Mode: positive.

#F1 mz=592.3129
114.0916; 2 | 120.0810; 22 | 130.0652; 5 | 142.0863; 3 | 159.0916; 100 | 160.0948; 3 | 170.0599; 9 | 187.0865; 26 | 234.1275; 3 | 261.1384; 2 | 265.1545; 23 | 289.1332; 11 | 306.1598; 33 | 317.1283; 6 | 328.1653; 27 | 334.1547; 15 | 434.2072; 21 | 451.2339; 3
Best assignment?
Likely formula C32H41N5O6 ([M+H]+, ion C32H42N5O6+). Likely class: Polypeptides. (p = 1.00). It comes off at 36.6 min.
Assigned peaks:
- 120.0810 C8H10N+
- 130.0652 C9H8N+
- 159.0916 C10H11N2+
- 170.0599 C11H8NO+
- 187.0865 C11H11N2O+
- 265.1545 C14H21N2O3+
- 306.1598 C19H20N3O+
- 328.1653 C18H22N3O3+
- 334.1547 C20H20N3O2+
- 434.2072 C25H28N3O4+ loss of C7H14N2O2

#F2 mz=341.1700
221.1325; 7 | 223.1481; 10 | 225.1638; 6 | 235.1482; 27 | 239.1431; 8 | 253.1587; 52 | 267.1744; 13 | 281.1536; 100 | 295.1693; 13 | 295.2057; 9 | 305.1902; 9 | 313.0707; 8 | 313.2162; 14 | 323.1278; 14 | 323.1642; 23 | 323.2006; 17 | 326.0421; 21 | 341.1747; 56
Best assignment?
Unknown. It comes off at 36.6 min.

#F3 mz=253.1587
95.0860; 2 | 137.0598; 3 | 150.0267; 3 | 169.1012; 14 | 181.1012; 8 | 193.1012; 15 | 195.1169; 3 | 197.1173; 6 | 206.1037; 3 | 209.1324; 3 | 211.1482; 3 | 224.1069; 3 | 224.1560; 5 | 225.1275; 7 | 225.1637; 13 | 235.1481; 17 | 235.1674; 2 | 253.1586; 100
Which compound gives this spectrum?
Composition C18H21O+; not identified further. (p = 1.00). It comes off at 36.6 min.
Assigned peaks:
- 95.0860 C7H11+ loss of C11H10O
- 169.1012 C13H13+ loss of C5H8O
- 181.1012 C14H13+ loss of C4H8O
- 193.1012 C15H13+ loss of C3H8O
- 195.1169 C15H15+ loss of C3H6O
- 209.1324 C16H17+ loss of C2H4O
- 211.1482 C16H19+ loss of C2H2O
- 224.1560 C17H20+•
- 225.1275 C16H17O+ loss of C2H4
- 225.1637 C17H21+ loss of CO
- 235.1481 C18H19+ loss of H2O
- 253.1586 precursor

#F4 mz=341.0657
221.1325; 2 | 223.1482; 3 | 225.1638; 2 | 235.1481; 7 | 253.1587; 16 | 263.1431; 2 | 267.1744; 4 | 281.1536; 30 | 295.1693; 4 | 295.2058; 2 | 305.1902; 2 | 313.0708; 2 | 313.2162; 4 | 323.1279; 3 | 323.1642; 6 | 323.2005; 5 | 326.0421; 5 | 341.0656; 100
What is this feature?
Unassigned. It comes off at 36.6 min.

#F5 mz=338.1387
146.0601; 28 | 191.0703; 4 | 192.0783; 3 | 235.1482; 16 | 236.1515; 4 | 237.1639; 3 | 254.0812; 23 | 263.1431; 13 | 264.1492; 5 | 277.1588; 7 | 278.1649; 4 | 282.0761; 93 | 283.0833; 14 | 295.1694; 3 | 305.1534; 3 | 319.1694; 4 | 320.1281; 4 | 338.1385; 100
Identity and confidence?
Composition C20H20NO4+; not identified further. (p = 0.98). It comes off at 36.8 min.
Assigned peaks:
- 146.0601 C9H8NO+ loss of C11H12O3
- 191.0703 C11H11O3+ loss of C9H9NO
- 235.1482 C18H19+ loss of C2HNO4
- 254.0812 C15H12NO3+ loss of C5H8O
- 263.1431 C19H19O+ loss of CHNO3
- 282.0761 C16H12NO4+ loss of C4H8
- 283.0833 C16H13NO4+•
- 320.1281 C20H18NO3+ loss of H2O
- 338.1385 precursor

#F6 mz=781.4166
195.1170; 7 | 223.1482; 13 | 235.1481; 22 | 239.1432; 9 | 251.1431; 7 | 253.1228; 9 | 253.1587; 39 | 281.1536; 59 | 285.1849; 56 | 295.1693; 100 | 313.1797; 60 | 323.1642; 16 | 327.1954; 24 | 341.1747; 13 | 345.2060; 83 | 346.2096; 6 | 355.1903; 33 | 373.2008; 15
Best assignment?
Composition C44H61O12+; not identified further. Likely class: Prenol lipids. (p = 0.93). It comes off at 36.9 min.
Assigned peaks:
- 195.1170 C15H15+
- 223.1482 C17H19+
- 235.1481 C18H19+
- 239.1432 C17H19O+
- 251.1431 C18H19O+
- 253.1228 C17H17O2+
- 253.1587 C18H21O+
- 281.1536 C19H21O2+
- 285.1849 C19H25O2+
- 295.1693 C20H23O2+
- 313.1797 C20H25O3+
- 323.1642 C21H23O3+
- 327.1954 C21H27O3+
- 341.1747 C21H25O4+
- 345.2060 C21H29O4+
- 355.1903 C22H27O4+
- 373.2008 C22H29O5+

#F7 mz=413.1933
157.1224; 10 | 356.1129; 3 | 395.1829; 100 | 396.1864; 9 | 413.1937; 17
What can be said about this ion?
Likely formula C22H30O6 ([M+Na]+, ion C22H30NaO6+). (p = 0.95). It comes off at 37.0 min.
Assigned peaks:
- 157.1224 C9H17O2+
- 395.1829 C22H28NaO5+ loss of H2O
- 413.1937 precursor

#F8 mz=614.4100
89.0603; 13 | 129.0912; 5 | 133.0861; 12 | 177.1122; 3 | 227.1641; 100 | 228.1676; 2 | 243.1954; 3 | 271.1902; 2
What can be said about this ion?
Likely formula C29H56O12 ([M+NH4]+, ion C29H60NO12+). (p = 0.98). It comes off at 37.0 min.
Assigned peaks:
- 89.0603 C4H9O2+
- 129.0912 C7H13O2+
- 133.0861 C6H13O3+
- 227.1641 C13H23O3+

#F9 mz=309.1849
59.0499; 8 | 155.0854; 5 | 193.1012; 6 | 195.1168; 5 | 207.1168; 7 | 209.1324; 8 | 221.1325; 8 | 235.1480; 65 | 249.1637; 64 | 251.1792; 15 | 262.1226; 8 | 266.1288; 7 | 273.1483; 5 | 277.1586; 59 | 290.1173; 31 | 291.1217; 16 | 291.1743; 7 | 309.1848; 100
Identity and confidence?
Composition C21H25O2+; not identified further. (p = 0.99). It comes off at 37.0 min.
Assigned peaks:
- 59.0499 C3H7O+
- 155.0854 C12H11+ loss of C9H14O2
- 193.1012 C15H13+ loss of C6H12O2
- 195.1168 C15H15+ loss of C6H10O2
- 207.1168 C16H15+ loss of C5H10O2
- 209.1324 C16H17+ loss of C5H8O2
- 221.1325 C17H17+ loss of C4H8O2
- 235.1480 C18H19+ loss of C3H6O2
- 249.1637 C19H21+ loss of C2H4O2
- 251.1792 C19H23+ loss of C2H2O2
- 277.1586 C20H21O+ loss of CH4O
- 291.1743 C21H23O+ loss of H2O
- 309.1848 precursor

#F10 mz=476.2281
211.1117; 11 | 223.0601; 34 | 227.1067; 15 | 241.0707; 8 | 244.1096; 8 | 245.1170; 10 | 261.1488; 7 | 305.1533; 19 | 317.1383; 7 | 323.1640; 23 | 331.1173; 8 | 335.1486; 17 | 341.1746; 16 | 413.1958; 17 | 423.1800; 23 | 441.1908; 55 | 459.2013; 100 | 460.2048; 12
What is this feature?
Likely formula C25H30O8 ([M+NH4]+, ion C25H34NO8+). (p = 0.99). It comes off at 37.0 min.
Assigned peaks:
- 211.1117 C15H15O+
- 223.0601 C11H11O5+
- 227.1067 C15H15O2+
- 241.0707 C11H13O6+
- 245.1170 C15H17O3+
- 261.1488 C16H21O3+
- 317.1383 C18H21O5+ loss of C7H13NO3
- 323.1640 C21H23O3+ loss of C4H11NO5
- 331.1173 C18H19O6+ loss of C7H15NO2
- 335.1486 C18H23O6+ loss of C7H11NO2
- 341.1746 C21H25O4+ loss of C4H9NO4
- 413.1958 C24H29O6+ loss of CH5NO2
- 423.1800 C25H27O6+ loss of 2 H2O + NH3
- 441.1908 C25H29O7+ loss of H2O + NH3
- 459.2013 C25H31O8+ loss of NH3

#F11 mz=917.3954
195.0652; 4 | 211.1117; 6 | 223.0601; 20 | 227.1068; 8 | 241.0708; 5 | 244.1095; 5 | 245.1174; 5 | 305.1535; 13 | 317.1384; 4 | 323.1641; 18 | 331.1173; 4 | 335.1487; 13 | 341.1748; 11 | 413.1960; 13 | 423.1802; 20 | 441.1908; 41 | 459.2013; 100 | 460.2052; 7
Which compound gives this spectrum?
Composition C50H61O16+; not identified further. (p = 0.97). It comes off at 37.1 min.
Assigned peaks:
- 195.0652 C10H11O4+
- 211.1117 C15H15O+
- 223.0601 C11H11O5+
- 227.1068 C15H15O2+
- 241.0708 C11H13O6+
- 245.1174 C15H17O3+
- 305.1535 C21H21O2+
- 317.1384 C18H21O5+
- 323.1641 C21H23O3+
- 331.1173 C18H19O6+
- 335.1487 C18H23O6+
- 341.1748 C21H25O4+
- 413.1960 C24H29O6+
- 423.1802 C25H27O6+
- 441.1908 C25H29O7+
- 459.2013 C25H31O8+

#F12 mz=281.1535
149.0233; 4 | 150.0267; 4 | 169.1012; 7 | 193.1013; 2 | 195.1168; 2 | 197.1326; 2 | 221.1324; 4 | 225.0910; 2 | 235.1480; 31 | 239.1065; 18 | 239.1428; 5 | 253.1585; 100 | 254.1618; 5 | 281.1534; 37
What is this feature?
Composition C19H21O2+; not identified further. (p = 1.00). It comes off at 37.1 min.
Assigned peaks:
- 169.1012 C13H13+ loss of C6H8O2
- 221.1324 C17H17+ loss of C2H4O2
- 235.1480 C18H19+ loss of CH2O2
- 239.1065 C16H15O2+ loss of C3H6
- 239.1428 C17H19O+ loss of C2H2O
- 253.1585 C18H21O+ loss of CO
- 281.1534 precursor

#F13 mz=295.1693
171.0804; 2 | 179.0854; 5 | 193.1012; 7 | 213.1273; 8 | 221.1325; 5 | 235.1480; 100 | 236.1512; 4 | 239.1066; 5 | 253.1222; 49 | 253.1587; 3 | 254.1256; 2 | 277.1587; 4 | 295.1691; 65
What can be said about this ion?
Composition C20H23O2+; not identified further. (p = 1.00). It comes off at 37.1 min.
Assigned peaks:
- 179.0854 C14H11+ loss of C6H12O2
- 193.1012 C15H13+ loss of C5H10O2
- 213.1273 C15H17O+ loss of C5H6O
- 221.1325 C17H17+ loss of C3H6O2
- 235.1480 C18H19+ loss of C2H4O2
- 239.1066 C16H15O2+ loss of C4H8
- 253.1222 C17H17O2+ loss of C3H6
- 295.1691 precursor

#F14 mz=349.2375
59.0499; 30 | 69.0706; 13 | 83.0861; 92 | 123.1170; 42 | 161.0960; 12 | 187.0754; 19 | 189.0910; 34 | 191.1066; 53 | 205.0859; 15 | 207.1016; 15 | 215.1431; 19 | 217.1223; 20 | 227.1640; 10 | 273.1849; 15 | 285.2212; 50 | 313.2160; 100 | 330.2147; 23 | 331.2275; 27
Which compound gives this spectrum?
Composition C21H33O4+; not identified further. (p = 1.00). It comes off at 37.2 min.
Assigned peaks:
- 59.0499 C3H7O+
- 69.0706 C5H9+
- 83.0861 C6H11+
- 123.1170 C9H15+
- 161.0960 C11H13O+ loss of C10H20O3
- 187.0754 C12H11O2+ loss of C9H22O2
- 189.0910 C12H13O2+ loss of C9H20O2
- 191.1066 C12H15O2+ loss of C9H18O2
- 205.0859 C12H13O3+ loss of C9H20O
- 207.1016 C12H15O3+ loss of C9H18O
- 215.1431 C15H19O+ loss of C6H14O3
- 217.1223 C14H17O2+ loss of C7H16O2
- 227.1640 C13H23O3+ loss of C8H10O
- 273.1849 C18H25O2+ loss of C3H8O2
- 285.2212 C20H29O+ loss of CH2O2 + H2O
- 313.2160 C21H29O2+ loss of 2 H2O
- 331.2275 C21H31O3+ loss of H2O

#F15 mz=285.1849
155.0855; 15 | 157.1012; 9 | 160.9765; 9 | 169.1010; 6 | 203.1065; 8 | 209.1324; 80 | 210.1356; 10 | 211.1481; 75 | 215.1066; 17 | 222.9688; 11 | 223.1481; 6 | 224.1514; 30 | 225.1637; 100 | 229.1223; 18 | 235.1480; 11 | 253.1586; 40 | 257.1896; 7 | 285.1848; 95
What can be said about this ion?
Composition C19H25O2+; not identified further. (p = 0.99). It comes off at 37.3 min.
Assigned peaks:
- 155.0855 C12H11+ loss of C7H14O2
- 157.1012 C12H13+ loss of C7H12O2
- 169.1010 C13H13+ loss of C6H12O2
- 203.1065 C13H15O2+ loss of C6H10
- 209.1324 C16H17+ loss of C3H8O2
- 211.1481 C16H19+ loss of C3H6O2
- 215.1066 C14H15O2+ loss of C5H10
- 223.1481 C17H19+ loss of C2H6O2
- 225.1637 C17H21+ loss of C2H4O2
- 229.1223 C15H17O2+ loss of C4H8
- 235.1480 C18H19+ loss of CH6O2
- 253.1586 C18H21O+ loss of CH4O
- 257.1896 C18H25O+ loss of CO
- 285.1848 precursor

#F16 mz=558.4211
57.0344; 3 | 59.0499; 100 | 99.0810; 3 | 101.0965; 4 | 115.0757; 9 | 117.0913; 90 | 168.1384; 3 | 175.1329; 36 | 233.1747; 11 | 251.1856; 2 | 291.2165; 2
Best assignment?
Best structure, with high confidence: PPG (9), CC(O)COC(C)COC(C)COC(C)COC(C)COC(C)COC(C)COC(C)COC(C)CO (C27H56O10, [M+NH4]+). (p = 0.96). It comes off at 37.3 min.
Chance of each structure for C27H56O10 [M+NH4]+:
- PPG (9), CC(O)COC(C)COC(C)COC(C)COC(C)COC(C)COC(C)COC(C)COC(C)CO, p=0.96
- other, p=0.04
Assigned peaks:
- 59.0499 C3H7O+
- 115.0757 C6H11O2+
- 117.0913 C6H13O2+
- 175.1329 C9H19O3+
- 233.1747 C12H25O4+

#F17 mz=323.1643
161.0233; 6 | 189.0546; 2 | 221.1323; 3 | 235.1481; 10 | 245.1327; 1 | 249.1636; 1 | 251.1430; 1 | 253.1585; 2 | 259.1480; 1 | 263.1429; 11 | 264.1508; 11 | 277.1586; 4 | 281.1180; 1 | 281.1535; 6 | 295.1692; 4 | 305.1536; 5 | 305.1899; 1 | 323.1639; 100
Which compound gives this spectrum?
Composition C21H23O3+; not identified further. (p = 0.96). It comes off at 37.3 min.
Assigned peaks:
- 161.0233 C9H5O3+ loss of C12H18
- 189.0546 C11H9O3+ loss of C10H14
- 221.1323 C17H17+ loss of C4H6O3
- 235.1481 C18H19+ loss of C3H4O3
- 245.1327 C19H17+ loss of C2H6O3
- 249.1636 C19H21+ loss of C2H2O3
- 251.1430 C18H19O+ loss of C3H4O2
- 253.1585 C18H21O+ loss of C3H2O2
- 259.1480 C20H19+ loss of CH2O2 + H2O
- 263.1429 C19H19O+ loss of C2H4O2
- 264.1508 C19H20O+•
- 277.1586 C20H21O+ loss of CH2O2
- 281.1180 C18H17O3+ loss of C3H6
- 281.1535 C19H21O2+ loss of C2H2O
- 295.1692 C20H23O2+ loss of CO
- 305.1536 C21H21O2+ loss of H2O
- 323.1639 precursor

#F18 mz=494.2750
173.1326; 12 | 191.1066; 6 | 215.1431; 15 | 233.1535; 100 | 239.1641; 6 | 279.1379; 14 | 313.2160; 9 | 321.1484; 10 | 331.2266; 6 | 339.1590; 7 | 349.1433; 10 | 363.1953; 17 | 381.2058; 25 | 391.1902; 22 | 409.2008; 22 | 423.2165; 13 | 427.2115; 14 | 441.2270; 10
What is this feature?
Likely formula C26H36O8 ([M+NH4]+, ion C26H40NO8+). (p = 0.99). It comes off at 37.3 min.
Assigned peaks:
- 173.1326 C13H17+
- 191.1066 C12H15O2+
- 215.1431 C15H19O+
- 233.1535 C15H21O2+
- 239.1641 C14H23O3+
- 313.2160 C21H29O2+ loss of C5H11NO6
- 331.2266 C21H31O3+ loss of C5H9NO5
- 363.1953 C24H27O3+ loss of C2H13NO5
- 381.2058 C24H29O4+ loss of C2H11NO4
- 391.1902 C25H27O4+ loss of CH13NO4
- 409.2008 C25H29O5+ loss of CH11NO3
- 423.2165 C26H31O5+ loss of H9NO3
- 427.2115 C25H31O6+ loss of CH9NO2
- 441.2270 C26H33O6+ loss of 2 H2O + NH3

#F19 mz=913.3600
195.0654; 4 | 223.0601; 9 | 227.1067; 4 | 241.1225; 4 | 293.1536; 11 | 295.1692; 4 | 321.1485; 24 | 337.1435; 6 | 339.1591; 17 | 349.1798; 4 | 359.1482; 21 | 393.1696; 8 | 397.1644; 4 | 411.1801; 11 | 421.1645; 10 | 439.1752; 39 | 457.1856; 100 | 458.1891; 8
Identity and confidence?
Composition C50H57O16+; not identified further. (p = 0.93). It comes off at 37.4 min.
Assigned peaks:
- 223.0601 C11H11O5+
- 227.1067 C15H15O2+
- 293.1536 C20H21O2+
- 321.1485 C21H21O3+
- 337.1435 C21H21O4+
- 339.1591 C21H23O4+
- 359.1482 C20H23O6+
- 393.1696 C24H25O5+
- 411.1801 C24H27O6+
- 421.1645 C25H25O6+
- 439.1752 C25H27O7+
- 457.1856 C25H29O8+

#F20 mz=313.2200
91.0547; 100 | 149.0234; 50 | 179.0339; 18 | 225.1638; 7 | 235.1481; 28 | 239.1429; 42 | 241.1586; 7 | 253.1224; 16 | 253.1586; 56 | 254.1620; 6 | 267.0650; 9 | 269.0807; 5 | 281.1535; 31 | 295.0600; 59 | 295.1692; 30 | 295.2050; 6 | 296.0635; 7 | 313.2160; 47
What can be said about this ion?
No annotation. It comes off at 37.7 min.

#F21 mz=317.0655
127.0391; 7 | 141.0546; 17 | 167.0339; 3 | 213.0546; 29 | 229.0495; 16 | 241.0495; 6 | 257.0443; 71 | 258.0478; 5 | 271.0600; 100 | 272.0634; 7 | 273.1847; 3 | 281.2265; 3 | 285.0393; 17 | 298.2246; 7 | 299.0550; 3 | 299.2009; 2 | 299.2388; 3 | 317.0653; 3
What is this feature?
Composition C16H13O7+; not identified further. (p = 1.00). It comes off at 37.8 min.
Assigned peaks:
- 127.0391 C6H7O3+ loss of C10H6O4
- 213.0546 C13H9O3+ loss of C3H4O4
- 229.0495 C13H9O4+ loss of C3H4O3
- 241.0495 C14H9O4+ loss of C2H4O3
- 257.0443 C14H9O5+ loss of C2H4O2
- 271.0600 C15H11O5+ loss of CH2O2
- 285.0393 C15H9O6+ loss of CH4O
- 317.0653 precursor

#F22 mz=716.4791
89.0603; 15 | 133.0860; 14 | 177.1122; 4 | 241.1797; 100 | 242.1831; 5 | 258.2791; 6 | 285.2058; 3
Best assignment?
Likely formula C34H66O14 ([M+NH4]+, ion C34H70NO14+). (p = 0.97). It comes off at 37.8 min.
Assigned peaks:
- 89.0603 C4H9O2+
- 133.0860 C6H13O3+
- 177.1122 C8H17O4+
- 241.1797 C14H25O3+
- 258.2791 C16H36NO+

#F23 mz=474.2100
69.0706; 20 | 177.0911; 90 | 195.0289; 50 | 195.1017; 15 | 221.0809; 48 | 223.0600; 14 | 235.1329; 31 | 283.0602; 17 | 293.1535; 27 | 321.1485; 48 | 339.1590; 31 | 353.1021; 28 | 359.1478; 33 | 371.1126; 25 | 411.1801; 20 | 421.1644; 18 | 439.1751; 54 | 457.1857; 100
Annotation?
Likely formula C25H28O8 ([M+NH4]+, ion C25H32NO8+). (p = 0.93). It comes off at 37.8 min.
Chance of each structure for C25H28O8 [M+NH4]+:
- Dehydroaustinol, C=C1C2(C=CC(=O)OC2(C)C)CCC2(C)C13OC14C(=O)OC(C)(C(=C)C12C(=O)OC4C)C3O, p=0.17
- Brasilianoid I, C=C1C2(C)OC(=O)C3(O)C(C)OC(=O)C13C1(C)CCC3(C=CC(=O)OC3(C)C)C(C)=C1C2=O, p=0.06
- C=C1C2(C)CC3C4(C)OC(C5OC56C4=CC(=O)OC6(C)C)C3(C)C13C(=O)OC(C)C3(O)C2=O, p=0.03
- other, p=0.74
Assigned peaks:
- 69.0706 C5H9+
- 177.0911 C11H13O2+
- 195.0289 C9H7O5+
- 195.1017 C11H15O3+
- 221.0809 C12H13O4+
- 223.0600 C11H11O5+
- 235.1329 C14H19O3+
- 283.0602 C16H11O5+ loss of C9H21NO3
- 293.1535 C20H21O2+ loss of C5H11NO6
- 321.1485 C21H21O3+ loss of C4H11NO5
- 339.1590 C21H23O4+ loss of C4H9NO4
- 371.1126 C20H19O7+ loss of C5H13NO
- 411.1801 C24H27O6+ loss of CH5NO2
- 421.1644 C25H25O6+ loss of 2 H2O + NH3
- 439.1751 C25H27O7+ loss of H2O + NH3
- 457.1857 C25H29O8+ loss of NH3

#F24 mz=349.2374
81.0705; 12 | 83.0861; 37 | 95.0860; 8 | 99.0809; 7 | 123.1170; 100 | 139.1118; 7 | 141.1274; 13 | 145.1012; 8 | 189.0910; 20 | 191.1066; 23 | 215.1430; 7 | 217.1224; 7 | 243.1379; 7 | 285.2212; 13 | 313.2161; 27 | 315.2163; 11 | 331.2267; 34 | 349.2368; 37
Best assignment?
Composition C21H33O4+; not identified further. (p = 0.99). It comes off at 37.8 min.
Assigned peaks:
- 81.0705 C6H9+
- 83.0861 C6H11+
- 95.0860 C7H11+
- 99.0809 C6H11O+
- 123.1170 C9H15+
- 139.1118 C9H15O+
- 141.1274 C9H17O+
- 145.1012 C11H13+
- 189.0910 C12H13O2+ loss of C9H20O2
- 191.1066 C12H15O2+ loss of C9H18O2
- 215.1430 C15H19O+ loss of C6H14O3
- 217.1224 C14H17O2+ loss of C7H16O2
- 285.2212 C20H29O+ loss of CH2O2 + H2O
- 313.2161 C21H29O2+ loss of 2 H2O
- 331.2267 C21H31O3+ loss of H2O
- 349.2368 precursor

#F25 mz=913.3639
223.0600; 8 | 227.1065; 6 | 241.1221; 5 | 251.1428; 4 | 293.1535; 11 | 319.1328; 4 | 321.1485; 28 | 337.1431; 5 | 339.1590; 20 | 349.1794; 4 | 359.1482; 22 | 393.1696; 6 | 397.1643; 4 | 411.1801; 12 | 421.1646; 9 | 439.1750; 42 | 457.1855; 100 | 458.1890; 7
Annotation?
Composition C50H57O16+; not identified further. (p = 0.93). It comes off at 37.9 min.
Assigned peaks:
- 223.0600 C11H11O5+
- 227.1065 C15H15O2+
- 241.1221 C16H17O2+
- 251.1428 C18H19O+
- 293.1535 C20H21O2+
- 321.1485 C21H21O3+
- 337.1431 C21H21O4+
- 339.1590 C21H23O4+
- 349.1794 C23H25O3+
- 359.1482 C20H23O6+
- 393.1696 C24H25O5+
- 397.1643 C23H25O6+
- 411.1801 C24H27O6+
- 421.1646 C25H25O6+
- 439.1750 C25H27O7+
- 457.1855 C25H29O8+

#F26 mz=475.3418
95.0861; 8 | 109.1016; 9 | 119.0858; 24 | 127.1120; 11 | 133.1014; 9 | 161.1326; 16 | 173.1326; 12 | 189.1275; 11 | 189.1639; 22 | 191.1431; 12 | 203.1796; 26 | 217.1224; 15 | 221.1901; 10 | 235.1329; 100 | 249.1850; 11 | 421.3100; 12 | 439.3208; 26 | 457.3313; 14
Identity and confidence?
Composition C29H47O5+; not identified further. (p = 0.98). It comes off at 38.0 min.
Assigned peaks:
- 95.0861 C7H11+
- 109.1016 C8H13+
- 119.0858 C9H11+
- 127.1120 C8H15O+
- 133.1014 C10H13+
- 161.1326 C12H17+
- 173.1326 C13H17+
- 189.1275 C13H17O+
- 189.1639 C14H21+
- 191.1431 C13H19O+
- 203.1796 C15H23+
- 217.1224 C14H17O2+
- 221.1901 C15H25O+
- 235.1329 C14H19O3+
- 249.1850 C16H25O2+
- 421.3100 C29H41O2+ loss of 3 H2O
- 439.3208 C29H43O3+ loss of 2 H2O
- 457.3313 C29H45O4+ loss of H2O

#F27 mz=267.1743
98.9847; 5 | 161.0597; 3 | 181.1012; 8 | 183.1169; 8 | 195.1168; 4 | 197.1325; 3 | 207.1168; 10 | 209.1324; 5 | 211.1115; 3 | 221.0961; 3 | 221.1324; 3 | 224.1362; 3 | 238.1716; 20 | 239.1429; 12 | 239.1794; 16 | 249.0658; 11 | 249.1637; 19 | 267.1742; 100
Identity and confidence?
Composition C19H23O+; not identified further. (p = 0.99). It comes off at 38.0 min.
Assigned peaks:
- 181.1012 C14H13+ loss of C5H10O
- 183.1169 C14H15+ loss of C5H8O
- 195.1168 C15H15+ loss of C4H8O
- 197.1325 C15H17+ loss of C4H6O
- 207.1168 C16H15+ loss of C3H8O
- 209.1324 C16H17+ loss of C3H6O
- 211.1115 C15H15O+ loss of C4H8
- 221.1324 C17H17+ loss of C2H6O
- 238.1716 C18H22+•
- 239.1429 C17H19O+ loss of C2H4
- 239.1794 C18H23+ loss of CO
- 249.1637 C19H21+ loss of H2O
- 267.1742 precursor

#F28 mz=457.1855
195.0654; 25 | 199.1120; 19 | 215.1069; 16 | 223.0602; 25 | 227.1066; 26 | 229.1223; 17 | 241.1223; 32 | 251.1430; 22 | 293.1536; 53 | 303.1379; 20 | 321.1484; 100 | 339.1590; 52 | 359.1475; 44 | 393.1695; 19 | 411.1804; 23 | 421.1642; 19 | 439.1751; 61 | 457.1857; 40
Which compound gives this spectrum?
Composition C25H29O8+; not identified further. (p = 1.00). It comes off at 38.0 min.
Chance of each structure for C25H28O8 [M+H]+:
- Brasilianoid I, C=C1C2(C)OC(=O)C3(O)C(C)OC(=O)C13C1(C)CCC3(C=CC(=O)OC3(C)C)C(C)=C1C2=O, p=0.11
- Dehydroaustinol, C=C1C2(C=CC(=O)OC2(C)C)CCC2(C)C13OC14C(=O)OC(C)(C(=C)C12C(=O)OC4C)C3O, p=0.08
- other, p=0.81
Assigned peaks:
- 195.0654 C10H11O4+
- 199.1120 C14H15O+
- 215.1069 C14H15O2+
- 223.0602 C11H11O5+
- 227.1066 C15H15O2+
- 229.1223 C15H17O2+
- 241.1223 C16H17O2+
- 251.1430 C18H19O+
- 293.1536 C20H21O2+ loss of C5H8O6
- 303.1379 C21H19O2+ loss of C4H10O6
- 321.1484 C21H21O3+ loss of C4H8O5
- 339.1590 C21H23O4+ loss of C4H6O4
- 393.1695 C24H25O5+ loss of CH2O2 + H2O
- 411.1804 C24H27O6+ loss of CH2O2
- 421.1642 C25H25O6+ loss of 2 H2O
- 439.1751 C25H27O7+ loss of H2O
- 457.1857 precursor

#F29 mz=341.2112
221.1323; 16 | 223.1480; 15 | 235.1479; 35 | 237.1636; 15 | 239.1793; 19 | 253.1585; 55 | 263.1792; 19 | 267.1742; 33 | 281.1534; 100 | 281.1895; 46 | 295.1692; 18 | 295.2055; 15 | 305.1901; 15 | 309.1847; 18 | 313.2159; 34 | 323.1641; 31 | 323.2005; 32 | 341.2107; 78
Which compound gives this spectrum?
Composition C22H29O3+; not identified further. (p = 1.00). It comes off at 38.0 min.
Assigned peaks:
- 221.1323 C17H17+ loss of C5H12O3
- 223.1480 C17H19+ loss of C5H10O3
- 235.1479 C18H19+ loss of C4H10O3
- 237.1636 C18H21+ loss of C4H8O3
- 239.1793 C18H23+ loss of C4H6O3
- 253.1585 C18H21O+ loss of C4H8O2
- 263.1792 C20H23+ loss of C2H6O3
- 267.1742 C19H23O+ loss of C3H6O2
- 281.1534 C19H21O2+ loss of C3H8O
- 281.1895 C20H25O+ loss of C2H4O2
- 295.1692 C20H23O2+ loss of C2H6O
- 295.2055 C21H27O+ loss of CH2O2
- 305.1901 C22H25O+ loss of 2 H2O
- 309.1847 C21H25O2+ loss of CH4O
- 313.2159 C21H29O2+ loss of CO
- 323.2005 C22H27O2+ loss of H2O
- 341.2107 precursor

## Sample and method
Organism or sample type: Aspergillus nidulans
Instrument: Q Exactive
Preparation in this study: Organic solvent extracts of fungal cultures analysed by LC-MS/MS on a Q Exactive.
Extract: organic solvent extract
Strain: FGSC A4
Genotype: wild type
Study: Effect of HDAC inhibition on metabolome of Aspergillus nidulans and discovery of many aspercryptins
